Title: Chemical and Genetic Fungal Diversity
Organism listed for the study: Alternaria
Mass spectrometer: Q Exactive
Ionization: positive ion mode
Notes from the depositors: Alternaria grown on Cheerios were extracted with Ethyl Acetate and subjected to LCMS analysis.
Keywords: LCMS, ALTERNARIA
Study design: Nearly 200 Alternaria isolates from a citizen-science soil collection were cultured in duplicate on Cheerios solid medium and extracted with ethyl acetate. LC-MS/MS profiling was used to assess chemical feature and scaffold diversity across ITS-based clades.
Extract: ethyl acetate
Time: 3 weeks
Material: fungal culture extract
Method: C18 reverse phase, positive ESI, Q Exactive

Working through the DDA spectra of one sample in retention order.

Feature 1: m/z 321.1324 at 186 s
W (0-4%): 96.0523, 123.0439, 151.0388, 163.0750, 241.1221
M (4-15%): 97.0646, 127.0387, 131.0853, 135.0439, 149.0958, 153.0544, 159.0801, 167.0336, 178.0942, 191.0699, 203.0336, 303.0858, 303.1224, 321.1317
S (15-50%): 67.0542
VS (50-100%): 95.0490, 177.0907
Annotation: C17H21O6+; most likely C17H20O6 as [M+H]+. No structure assigned. (p = 0.85).
Fragment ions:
67.0542: C5H7+
95.0490: C6H7O+
97.0646: C6H9O+
127.0387: C6H7O3+
131.0853: C10H11+
135.0439: C8H7O2+
149.0958: C10H13O+
153.0544: C8H9O3+
159.0801: C11H11O+
167.0336: C8H7O4+
177.0907: C11H13O2+
191.0699: C11H11O3+
203.0336: C11H7O4+
303.1224: C17H19O5+ (H2O lost)
321.1317: precursor

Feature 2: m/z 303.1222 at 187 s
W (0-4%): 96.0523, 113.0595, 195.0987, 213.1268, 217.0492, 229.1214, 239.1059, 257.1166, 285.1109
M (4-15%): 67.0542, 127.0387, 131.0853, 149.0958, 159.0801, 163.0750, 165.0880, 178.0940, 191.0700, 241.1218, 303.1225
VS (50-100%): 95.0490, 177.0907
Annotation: Ion formula C17H19O5+; adduct and structure open. (p = 1.00).
Fragment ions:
67.0542: C5H7+
95.0490: C6H7O+
127.0387: C6H7O3+
131.0853: C10H11+
149.0958: C10H13O+
159.0801: C11H11O+
163.0750: C10H11O2+
177.0907: C11H13O2+
191.0700: C11H11O3+
241.1218: C16H17O2+ (CH2O3 lost)
303.1225: precursor

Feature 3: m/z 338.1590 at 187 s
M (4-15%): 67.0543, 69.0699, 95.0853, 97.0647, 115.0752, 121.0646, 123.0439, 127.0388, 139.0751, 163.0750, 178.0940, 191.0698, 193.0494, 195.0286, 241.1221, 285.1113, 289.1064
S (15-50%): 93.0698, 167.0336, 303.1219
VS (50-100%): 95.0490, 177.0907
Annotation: C17H24NO6+; most likely C17H20O6 as [M+NH4]+. No structure assigned. (p = 0.99).
Fragment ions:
67.0543: C5H7+
69.0699: C5H9+
93.0698: C7H9+
95.0490: C6H7O+
95.0853: C7H11+
97.0647: C6H9O+
115.0752: C6H11O2+
121.0646: C8H9O+
123.0439: C7H7O2+
127.0388: C6H7O3+
139.0751: C8H11O2+
163.0750: C10H11O2+
167.0336: C8H7O4+
177.0907: C11H13O2+
191.0698: C11H11O3+
193.0494: C10H9O4+
195.0286: C9H7O5+
241.1221: C16H17O2+ (CH7NO4 lost)
285.1113: C17H17O4+ (2 H2O + NH3 lost)
289.1064: C16H17O5+ (CH7NO lost)
303.1219: C17H19O5+ (H2O + NH3 lost)

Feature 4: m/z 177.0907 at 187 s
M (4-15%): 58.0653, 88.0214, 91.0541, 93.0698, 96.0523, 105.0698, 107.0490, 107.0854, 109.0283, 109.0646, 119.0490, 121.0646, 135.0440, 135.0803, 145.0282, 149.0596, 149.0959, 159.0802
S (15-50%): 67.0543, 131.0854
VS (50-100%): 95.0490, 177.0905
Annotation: Ion formula C11H13O2+; adduct and structure open. May be an in-source fragment. (p = 1.00) Possibly an in-source product of 1.
Fragment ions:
67.0543: C5H7+
91.0541: C7H7+ (C4H6O2 lost)
93.0698: C7H9+ (C4H4O2 lost)
95.0490: C6H7O+ (C5H6O lost)
105.0698: C8H9+ (C3H4O2 lost)
107.0490: C7H7O+ (C4H6O lost)
107.0854: C8H11+ (C3H2O2 lost)
109.0283: C6H5O2+ (C5H8 lost)
109.0646: C7H9O+ (C4H4O lost)
119.0490: C8H7O+ (C3H6O lost)
121.0646: C8H9O+ (C3H4O lost)
131.0854: C10H11+ (CH2O2 lost)
135.0440: C8H7O2+ (C3H6 lost)
135.0803: C9H11O+ (C2H2O lost)
149.0596: C9H9O2+ (C2H4 lost)
149.0959: C10H13O+ (CO lost)
159.0802: C11H11O+ (H2O lost)
177.0905: precursor

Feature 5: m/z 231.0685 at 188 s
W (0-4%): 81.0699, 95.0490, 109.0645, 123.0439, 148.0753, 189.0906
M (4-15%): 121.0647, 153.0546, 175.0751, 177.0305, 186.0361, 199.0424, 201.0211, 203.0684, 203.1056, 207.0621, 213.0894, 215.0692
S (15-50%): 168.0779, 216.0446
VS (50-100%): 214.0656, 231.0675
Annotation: C10H15O4S+; most likely C10H14O4S as [M+H]+. No structure assigned. (p = 0.93).
Ranked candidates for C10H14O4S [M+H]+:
0.14 1,2,3-trimethoxy-5-methylsulfinylbenzene, COc1cc(S(C)=O)cc(OC)c1OC
0.09 COc1cc(OC)c([S+](C)[O-])cc1OC (in silico)
0.03 COc1cc([S+](C)[O-])c(C)c(O)c1OC (in silico)
0.74 not listed
Fragment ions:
81.0699: C6H9+
95.0490: C6H7O+
109.0645: C7H9O+
121.0647: C8H9O+
123.0439: C7H7O2+
153.0546: C8H9O3+ (C2H6OS lost)
168.0779: C9H12O3+•
199.0424: C9H11O3S+ (CH4O lost)
201.0211: C8H9O4S+ (C2H6 lost)
214.0656: C10H14O3S+•
216.0446: C9H12O4S+•
231.0675: precursor

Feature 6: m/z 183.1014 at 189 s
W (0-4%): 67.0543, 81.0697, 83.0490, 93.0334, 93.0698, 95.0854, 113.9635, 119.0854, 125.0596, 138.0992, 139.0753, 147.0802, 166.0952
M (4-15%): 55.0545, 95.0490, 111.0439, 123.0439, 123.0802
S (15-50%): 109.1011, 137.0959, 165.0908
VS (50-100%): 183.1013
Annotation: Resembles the [M+H-H2O]+ spectrum of 3,4-dihydroxyphenylglycol (OCC(O)c1ccc(O)c(O)c1, m/z 153.0546); the precursor differs by +C2H6. 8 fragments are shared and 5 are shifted. That gives C10H15O3+. The scaffold is a hypothesis.
Fragment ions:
81.0697: C6H9+
83.0490: C5H7O+
93.0334: C6H5O+ (C4H10O2 lost)
93.0698: C7H9+ (C3H6O3 lost)
95.0490: C6H7O+ (C4H8O2 lost)
109.1011: C8H13+ (C2H2O3 lost)
111.0439: C6H7O2+ (C4H8O lost)
123.0439: C7H7O2+ (C3H8O lost)
123.0802: C8H11O+ (C2H4O2 lost)
125.0596: C7H9O2+ (C3H6O lost)
137.0959: C9H13O+ (CH2O2 lost)
139.0753: C8H11O2+ (C2H4O lost)
165.0908: C10H13O2+ (H2O lost)
183.1013: precursor

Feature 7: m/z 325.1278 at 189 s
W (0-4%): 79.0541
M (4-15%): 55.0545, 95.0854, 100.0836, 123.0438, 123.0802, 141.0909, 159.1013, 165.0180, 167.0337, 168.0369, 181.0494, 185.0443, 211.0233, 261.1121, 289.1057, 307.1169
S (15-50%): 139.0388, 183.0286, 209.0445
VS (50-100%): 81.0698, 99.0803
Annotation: C16H21O7+; most likely C16H20O7 as [M+H]+. No structure assigned. (p = 1.00).
Fragment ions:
55.0545: C4H7+
81.0698: C6H9+
95.0854: C7H11+
99.0803: C6H11O+
123.0438: C7H7O2+
123.0802: C8H11O+
139.0388: C7H7O3+
141.0909: C8H13O2+
159.1013: C8H15O3+
165.0180: C8H5O4+
167.0337: C8H7O4+
181.0494: C9H9O4+
183.0286: C8H7O5+
185.0443: C8H9O5+
209.0445: C10H9O5+
211.0233: C9H7O6+
261.1121: C15H17O4+ (CH2O2 + H2O lost)
289.1057: C16H17O5+ (2 H2O lost)
307.1169: C16H19O6+ (H2O lost)

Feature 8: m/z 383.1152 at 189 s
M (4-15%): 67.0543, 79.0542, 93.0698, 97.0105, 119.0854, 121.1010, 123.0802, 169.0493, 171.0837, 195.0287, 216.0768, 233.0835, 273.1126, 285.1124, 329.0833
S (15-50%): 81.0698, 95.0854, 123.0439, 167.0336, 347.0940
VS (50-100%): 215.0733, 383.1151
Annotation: C18H23O7S+; most likely C18H22O7S as [M+H]+. No structure assigned. Likely class: Macrolides and analogues. (p = 0.99).
Ranked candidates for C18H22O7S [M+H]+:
0.09 CC1CCCC(SCC(=O)O)CC(=O)c2c(O)cc(O)cc2CC(=O)O1 (in silico)
0.04 CC1CC(C)OC(=O)c2c(O)cc(O)cc2CSCC(=O)C(=O)C(O)C1
0.87 not listed
Fragment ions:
67.0543: C5H7+
79.0542: C6H7+
81.0698: C6H9+
93.0698: C7H9+
95.0854: C7H11+
97.0105: C5H5S+
119.0854: C9H11+
121.1010: C9H13+
123.0439: C7H7O2+
123.0802: C8H11O+
167.0336: C8H7O4+
169.0493: C8H9O4+
171.0837: C9H15OS+
195.0287: C9H7O5+
215.0733: C10H15O3S+
233.0835: C10H17O4S+
273.1126: C16H17O4+
285.1124: C17H17O4+ (CH6O3S lost)
329.0833: C18H17O4S+ (3 H2O lost)
347.0940: C18H19O5S+ (2 H2O lost)
383.1151: precursor

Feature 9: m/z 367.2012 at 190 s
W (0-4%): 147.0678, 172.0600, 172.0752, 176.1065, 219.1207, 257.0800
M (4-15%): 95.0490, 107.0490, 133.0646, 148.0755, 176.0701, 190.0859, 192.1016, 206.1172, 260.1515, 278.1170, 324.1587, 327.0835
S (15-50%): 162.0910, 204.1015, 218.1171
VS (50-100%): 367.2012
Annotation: C22H27N2O3+; most likely C22H26N2O3 as [M+H]+. No structure assigned. (p = 0.93).
Fragment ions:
95.0490: C6H7O+
107.0490: C7H7O+
133.0646: C9H9O+
148.0755: C9H10NO+
162.0910: C10H12NO+
172.0752: C11H10NO+
176.0701: C10H10NO2+
176.1065: C11H14NO+
190.0859: C11H12NO2+
192.1016: C11H14NO2+
204.1015: C12H14NO2+
206.1172: C12H16NO2+
218.1171: C13H16NO2+
260.1515: C15H20N2O2+•
278.1170: C18H16NO2+ (C4H11NO lost)
324.1587: C20H22NO3+ (C2H5N lost)
367.2012: precursor

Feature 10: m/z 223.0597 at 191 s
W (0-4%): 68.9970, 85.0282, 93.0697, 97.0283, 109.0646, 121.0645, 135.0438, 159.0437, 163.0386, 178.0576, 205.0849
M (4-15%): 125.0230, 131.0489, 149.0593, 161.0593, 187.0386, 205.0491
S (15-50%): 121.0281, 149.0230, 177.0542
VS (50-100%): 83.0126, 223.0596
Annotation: C11H11O5+; most likely C11H10O5 as [M+H]+. No structure assigned. (p = 0.91).
Fragment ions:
68.9970: C3HO2+
83.0126: C4H3O2+
121.0281: C7H5O2+
121.0645: C8H9O+
125.0230: C6H5O3+ (C5H6O2 lost)
131.0489: C9H7O+ (C2H4O4 lost)
149.0230: C8H5O3+ (C3H6O2 lost)
149.0593: C9H9O2+ (C2H2O3 lost)
159.0437: C10H7O2+ (CH2O2 + H2O lost)
161.0593: C10H9O2+ (CH2O3 lost)
177.0542: C10H9O3+ (CH2O2 lost)
187.0386: C11H7O3+ (2 H2O lost)
205.0491: C11H9O4+ (H2O lost)
223.0596: precursor

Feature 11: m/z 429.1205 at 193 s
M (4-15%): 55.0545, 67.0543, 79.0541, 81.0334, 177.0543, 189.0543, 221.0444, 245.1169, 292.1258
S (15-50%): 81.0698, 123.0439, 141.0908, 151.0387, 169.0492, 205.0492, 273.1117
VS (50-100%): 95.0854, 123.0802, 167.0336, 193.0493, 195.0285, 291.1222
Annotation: C19H25O9S+; most likely C19H24O9S as [M+H]+. No structure assigned. Likely class: Macrolides and analogues. (p = 0.98).
Fragment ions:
55.0545: C4H7+
67.0543: C5H7+
79.0541: C6H7+
81.0334: C5H5O+
81.0698: C6H9+
95.0854: C7H11+
123.0439: C7H7O2+
123.0802: C8H11O+
141.0908: C8H13O2+
151.0387: C8H7O3+
167.0336: C8H7O4+
169.0492: C8H9O4+
177.0543: C10H9O3+
189.0543: C11H9O3+
193.0493: C10H9O4+
195.0285: C9H7O5+
205.0492: C11H9O4+
221.0444: C11H9O5+
245.1169: C15H17O3+
273.1117: C16H17O4+
291.1222: C16H19O5+

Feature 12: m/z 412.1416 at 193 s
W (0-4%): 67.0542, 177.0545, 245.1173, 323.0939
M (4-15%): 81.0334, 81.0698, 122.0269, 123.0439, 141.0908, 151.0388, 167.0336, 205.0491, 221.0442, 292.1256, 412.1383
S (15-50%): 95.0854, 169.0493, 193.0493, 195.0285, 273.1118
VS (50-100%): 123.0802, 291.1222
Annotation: C19H26NO7S+; most likely C19H25NO7S as [M+H]+. No structure assigned. Likely class: Macrolides and analogues. (p = 0.99).
Ranked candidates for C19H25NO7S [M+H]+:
0.22 CC1CCCC(SCC(N)C(=O)O)CC(=O)c2c(O)cc(O)cc2CC(=O)O1 (in silico)
0.78 not listed
Fragment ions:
81.0334: C5H5O+
81.0698: C6H9+
95.0854: C7H11+
122.0269: C3H8NO2S+
123.0439: C7H7O2+
123.0802: C8H11O+
141.0908: C8H13O2+
151.0388: C8H7O3+
167.0336: C8H7O4+
169.0493: C8H9O4+
193.0493: C10H9O4+
195.0285: C9H7O5+
205.0491: C11H9O4+
221.0442: C11H9O5+
273.1118: C16H17O4+
291.1222: C16H19O5+
412.1383: precursor

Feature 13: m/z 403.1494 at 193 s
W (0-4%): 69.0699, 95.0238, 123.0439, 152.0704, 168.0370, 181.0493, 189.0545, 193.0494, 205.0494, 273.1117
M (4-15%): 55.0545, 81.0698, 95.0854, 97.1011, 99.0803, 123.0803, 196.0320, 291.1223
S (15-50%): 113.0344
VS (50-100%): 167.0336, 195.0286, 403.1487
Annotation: C20H23N2O7+; most likely C20H22N2O7 as [M+H]+. No structure assigned. (p = 0.93).
Fragment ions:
55.0545: C4H7+
81.0698: C6H9+
95.0238: C4H3N2O+
95.0854: C7H11+
97.1011: C7H13+
99.0803: C6H11O+
113.0344: C4H5N2O2+
123.0803: C8H11O+
167.0336: C8H7O4+
193.0494: C10H9O4+
195.0286: C9H7O5+
273.1117: C16H17O4+
291.1223: C16H19O5+
403.1487: precursor

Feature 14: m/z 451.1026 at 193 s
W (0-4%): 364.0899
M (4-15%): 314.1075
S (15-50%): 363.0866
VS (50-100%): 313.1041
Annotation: C19H24NaO9S+; most likely C19H24O9S as [M+Na]+. No structure assigned. Likely class: Macrolides and analogues. Another ion of the same compound would help confirm this. (p = 0.91).
Fragment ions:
313.1041: C16H18NaO5+
363.0866: C16H20NaO6S+ (C3H4O3 lost)

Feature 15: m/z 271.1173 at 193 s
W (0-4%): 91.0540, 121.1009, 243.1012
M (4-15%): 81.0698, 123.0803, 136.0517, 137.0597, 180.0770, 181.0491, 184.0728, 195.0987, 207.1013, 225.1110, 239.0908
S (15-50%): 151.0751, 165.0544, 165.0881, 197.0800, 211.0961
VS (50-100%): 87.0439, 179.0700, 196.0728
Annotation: C13H19O6+; most likely C13H18O6 as [M+H]+. No structure assigned. (p = 0.98).
Fragment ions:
81.0698: C6H9+
87.0439: C4H7O2+
123.0803: C8H11O+
137.0597: C8H9O2+
151.0751: C9H11O2+
165.0544: C9H9O3+
179.0700: C10H11O3+ (C3H8O3 lost)
180.0770: C10H12O3+•
181.0491: C9H9O4+ (C4H10O2 lost)
196.0728: C10H12O4+•
197.0800: C10H13O4+ (C3H6O2 lost)
207.1013: C12H15O3+ (CH2O2 + H2O lost)
211.0961: C11H15O4+ (C2H4O2 lost)
225.1110: C12H17O4+ (CH2O2 lost)
239.0908: C12H15O5+ (CH4O lost)

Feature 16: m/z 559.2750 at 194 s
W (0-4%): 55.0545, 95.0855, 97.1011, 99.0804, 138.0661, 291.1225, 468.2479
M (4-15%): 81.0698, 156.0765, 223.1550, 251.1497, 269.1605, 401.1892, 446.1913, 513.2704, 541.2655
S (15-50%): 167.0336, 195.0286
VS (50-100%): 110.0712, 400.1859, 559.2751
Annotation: C28H39N4O8+; most likely C28H38N4O8 as [M+H]+. No structure assigned. (p = 0.99).
Fragment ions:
81.0698: C6H9+
110.0712: C5H8N3+
156.0765: C6H10N3O2+
167.0336: C8H7O4+
195.0286: C9H7O5+
223.1550: C11H19N4O+
251.1497: C12H19N4O2+
269.1605: C12H21N4O3+
400.1859: C21H26N3O5+
446.1913: C22H28N3O7+
513.2704: C27H37N4O6+ (CH2O2 lost)
541.2655: C28H37N4O7+ (H2O lost)
559.2751: precursor

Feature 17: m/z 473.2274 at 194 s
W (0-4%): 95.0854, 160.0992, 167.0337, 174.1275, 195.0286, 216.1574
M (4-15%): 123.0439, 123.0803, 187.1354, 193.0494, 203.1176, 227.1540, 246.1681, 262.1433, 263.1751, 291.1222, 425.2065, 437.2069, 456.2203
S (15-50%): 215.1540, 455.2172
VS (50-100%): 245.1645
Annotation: C25H33N2O7+; most likely C25H32N2O7 as [M+H]+. No structure assigned. (p = 0.78).
Fragment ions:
123.0439: C7H7O2+
123.0803: C8H11O+
187.1354: C13H17N+•
193.0494: C10H9O4+
203.1176: C12H15N2O+
215.1540: C14H19N2+
227.1540: C15H19N2+
245.1645: C15H21N2O+
262.1433: C15H20NO3+
263.1751: C15H23N2O2+
291.1222: C16H19O5+
425.2065: C24H29N2O5+ (CH4O2 lost)
437.2069: C25H29N2O5+ (2 H2O lost)
455.2172: C25H31N2O6+ (H2O lost)

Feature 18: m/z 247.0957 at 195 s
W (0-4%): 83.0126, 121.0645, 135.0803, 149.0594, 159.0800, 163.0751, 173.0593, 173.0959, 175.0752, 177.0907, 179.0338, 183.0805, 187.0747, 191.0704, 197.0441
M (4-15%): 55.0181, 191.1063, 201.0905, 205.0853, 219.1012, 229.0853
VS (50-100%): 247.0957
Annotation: Ion formula C14H15O4+; adduct and structure open. (p = 0.99).
Fragment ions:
55.0181: C3H3O+
83.0126: C4H3O2+
121.0645: C8H9O+
135.0803: C9H11O+
149.0594: C9H9O2+ (C5H6O2 lost)
159.0800: C11H11O+ (C3H4O3 lost)
163.0751: C10H11O2+ (C4H4O2 lost)
173.0593: C11H9O2+ (C3H6O2 lost)
173.0959: C12H13O+ (C2H2O3 lost)
175.0752: C11H11O2+ (C3H4O2 lost)
177.0907: C11H13O2+ (C3H2O2 lost)
179.0338: C9H7O4+ (C5H8 lost)
183.0805: C13H11O+ (CH2O2 + H2O lost)
187.0747: C12H11O2+ (C2H4O2 lost)
191.0704: C11H11O3+ (C3H4O lost)
191.1063: C12H15O2+ (C2O2 lost)
201.0905: C13H13O2+ (CH2O2 lost)
205.0853: C12H13O3+ (C2H2O lost)
219.1012: C13H15O3+ (CO lost)
229.0853: C14H13O3+ (H2O lost)
247.0957: precursor

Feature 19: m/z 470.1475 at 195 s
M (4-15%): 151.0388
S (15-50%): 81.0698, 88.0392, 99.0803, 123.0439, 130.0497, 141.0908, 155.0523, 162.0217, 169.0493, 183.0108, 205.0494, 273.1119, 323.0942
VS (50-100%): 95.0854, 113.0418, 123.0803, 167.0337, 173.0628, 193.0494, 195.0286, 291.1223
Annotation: C21H28NO9S+; most likely C21H27NO9S as [M+H]+. No structure assigned. Likely class: Carboxylic acids and derivatives. (p = 0.99).
Ranked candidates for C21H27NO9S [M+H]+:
0.21 CC(=O)NC(CS(=O)C1CCCC(C)OC(=O)Cc2cc(O)cc(O)c2C(=O)C1)C(=O)O (in silico)
0.79 not listed
Fragment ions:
81.0698: C6H9+
88.0392: C3H6NO2+
95.0854: C7H11+
99.0803: C6H11O+
113.0418: C6H9S+
123.0439: C7H7O2+
123.0803: C8H11O+
130.0497: C5H8NO3+
141.0908: C8H13O2+
151.0388: C8H7O3+
155.0523: C8H11OS+
162.0217: C5H8NO3S+
167.0337: C8H7O4+
169.0493: C8H9O4+
173.0628: C8H13O2S+
183.0108: C8H7O3S+
193.0494: C10H9O4+
195.0286: C9H7O5+
205.0494: C11H9O4+
273.1119: C16H17O4+
291.1223: C16H19O5+
323.0942: C16H19O5S+

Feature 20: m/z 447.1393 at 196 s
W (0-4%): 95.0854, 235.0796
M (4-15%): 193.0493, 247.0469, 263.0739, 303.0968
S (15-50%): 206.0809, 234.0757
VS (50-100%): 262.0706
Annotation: [M+H]+ of Trichodermamide C (C21H22N2O9); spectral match. COc1ccc2cc(N(C)C(=O)C3=NOC4C(O)C=CC(O)C4(O)C3)c(=O)oc2c1OC.
Fragment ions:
193.0493: C10H9O4+
206.0809: C11H12NO3+
234.0757: C12H12NO4+
262.0706: C13H12NO5+
303.0968: C15H15N2O5+
